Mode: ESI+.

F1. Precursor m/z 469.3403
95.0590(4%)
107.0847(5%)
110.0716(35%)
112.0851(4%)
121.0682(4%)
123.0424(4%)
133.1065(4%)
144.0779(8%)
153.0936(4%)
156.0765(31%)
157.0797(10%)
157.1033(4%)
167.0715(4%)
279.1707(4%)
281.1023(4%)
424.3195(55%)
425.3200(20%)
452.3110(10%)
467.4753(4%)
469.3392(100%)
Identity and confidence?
Ion C27H46N2NaO3+, likely [M+Na]+ of C27H46N2O3; structure open. This ion alone may not settle the call. Retention 416 s.
Peak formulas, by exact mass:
m/z 469.3392 C27H46N2NaO3+ (precursor)
m/z 424.3195 C26H43NNaO2+ (CH3NO lost)
m/z 279.1707 C15H23N2O3+
m/z 167.0715 C9H11O3+
m/z 144.0779 C8H11NNa+
m/z 123.0424 C5H8NaO2+
m/z 95.0590 C3H8N2Na+

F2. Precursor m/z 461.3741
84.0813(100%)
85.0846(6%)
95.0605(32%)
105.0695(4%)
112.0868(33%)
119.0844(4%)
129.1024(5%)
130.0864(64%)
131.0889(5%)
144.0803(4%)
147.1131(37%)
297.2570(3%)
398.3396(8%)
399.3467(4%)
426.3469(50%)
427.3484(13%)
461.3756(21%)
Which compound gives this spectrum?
C28H48N2O3, seen as [M+H]+: FA 22:4 amide of lysine. Retention 418 s.
Peak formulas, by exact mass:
m/z 461.3756 C28H49N2O3+ (precursor)
m/z 297.2570 C22H33+
m/z 147.1131 C6H15N2O2+
m/z 130.0864 C6H12NO2+
m/z 129.1024 C6H13N2O+
m/z 105.0695 C8H9+
m/z 95.0605 C5H7N2+
m/z 84.0813 C5H10N+

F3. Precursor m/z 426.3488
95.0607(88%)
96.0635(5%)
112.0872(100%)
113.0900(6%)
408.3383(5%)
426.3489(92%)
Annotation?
Composition C27H44N3O+; not identified further. Retention 410 s.
Peak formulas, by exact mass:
m/z 426.3489 C27H44N3O+ (precursor)
m/z 408.3383 C27H42N3+ (H2O lost)
m/z 112.0872 C5H10N3+
m/z 95.0607 C5H7N2+

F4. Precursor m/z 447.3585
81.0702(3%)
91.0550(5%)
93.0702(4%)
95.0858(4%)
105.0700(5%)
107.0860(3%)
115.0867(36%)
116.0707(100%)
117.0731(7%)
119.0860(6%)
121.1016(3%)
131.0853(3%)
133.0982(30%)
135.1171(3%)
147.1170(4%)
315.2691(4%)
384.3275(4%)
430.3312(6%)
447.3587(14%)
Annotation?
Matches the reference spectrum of FA 22:4 amide of ornithine: C27H46N2O3, ion [M+H]+. Double-bond position and branching are not determined. Retention 416 s.
Peak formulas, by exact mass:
m/z 447.3587 C27H47N2O3+ (precursor)
m/z 430.3312 C27H44NO3+ (NH3 lost)
m/z 384.3275 C26H42NO+ (CH5NO2 lost)
m/z 315.2691 C22H35O+
m/z 147.1170 C11H15+
m/z 135.1171 C10H15+
m/z 133.0982 C5H13N2O2+
m/z 131.0853 C10H11+
m/z 121.1016 C9H13+
m/z 119.0860 C9H11+
m/z 116.0707 C5H10NO2+
m/z 115.0867 C5H11N2O+
m/z 107.0860 C8H11+
m/z 105.0700 C8H9+
m/z 95.0858 C7H11+
m/z 93.0702 C7H9+
m/z 91.0550 C7H7+
m/z 81.0702 C6H9+

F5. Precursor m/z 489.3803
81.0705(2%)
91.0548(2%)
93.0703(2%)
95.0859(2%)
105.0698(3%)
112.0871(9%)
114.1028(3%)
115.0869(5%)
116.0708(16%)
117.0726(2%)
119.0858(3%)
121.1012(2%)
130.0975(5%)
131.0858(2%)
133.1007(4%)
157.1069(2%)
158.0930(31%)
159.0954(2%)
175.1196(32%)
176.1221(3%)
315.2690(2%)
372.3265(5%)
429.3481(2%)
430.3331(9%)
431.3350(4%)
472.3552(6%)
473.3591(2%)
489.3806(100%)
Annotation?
Ion C28H49N4O3+, likely [M+H]+ of C28H48N4O3; structure open. Likely class: Carboxylic acids and derivatives. Retention 407 s.
Peak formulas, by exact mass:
m/z 489.3806 C28H49N4O3+ (precursor)
m/z 472.3552 C28H46N3O3+ (NH3 lost)
m/z 430.3331 C27H44NO3+ (CH5N3 lost)
m/z 429.3481 C27H45N2O2+ (CH4N2O lost)
m/z 372.3265 C25H42NO+
m/z 315.2690 C22H35O+
m/z 175.1196 C6H15N4O2+
m/z 158.0930 C6H12N3O2+
m/z 133.1007 C10H13+
m/z 131.0858 C10H11+
m/z 130.0975 C5H12N3O+
m/z 121.1012 C9H13+
m/z 119.0858 C9H11+
m/z 116.0708 C5H10NO2+
m/z 115.0869 C5H11N2O+
m/z 114.1028 C5H12N3+
m/z 112.0871 C5H10N3+
m/z 105.0698 C8H9+
m/z 95.0859 C7H11+
m/z 93.0703 C7H9+
m/z 91.0548 C7H7+
m/z 81.0705 C6H9+

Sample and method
MS platform: maXis
Study design: Crude synthetic mixtures of N-acyl amides, made with fatty acids of different chain lengths and unsaturation, were analysed by LC-MS/MS. The spectra serve as reference standards for reverse metabolomics searches of public datasets. There is no biological comparison.
Method: LC-MS/MS positive mode, maXis Q-ToF
Material: synthetic N-acyl amide mixture from C22:4 fatty acid
Run type: standard
Study: Synthetic mixtures of acyl amides
Keywords: acyl amides, lipid
Repository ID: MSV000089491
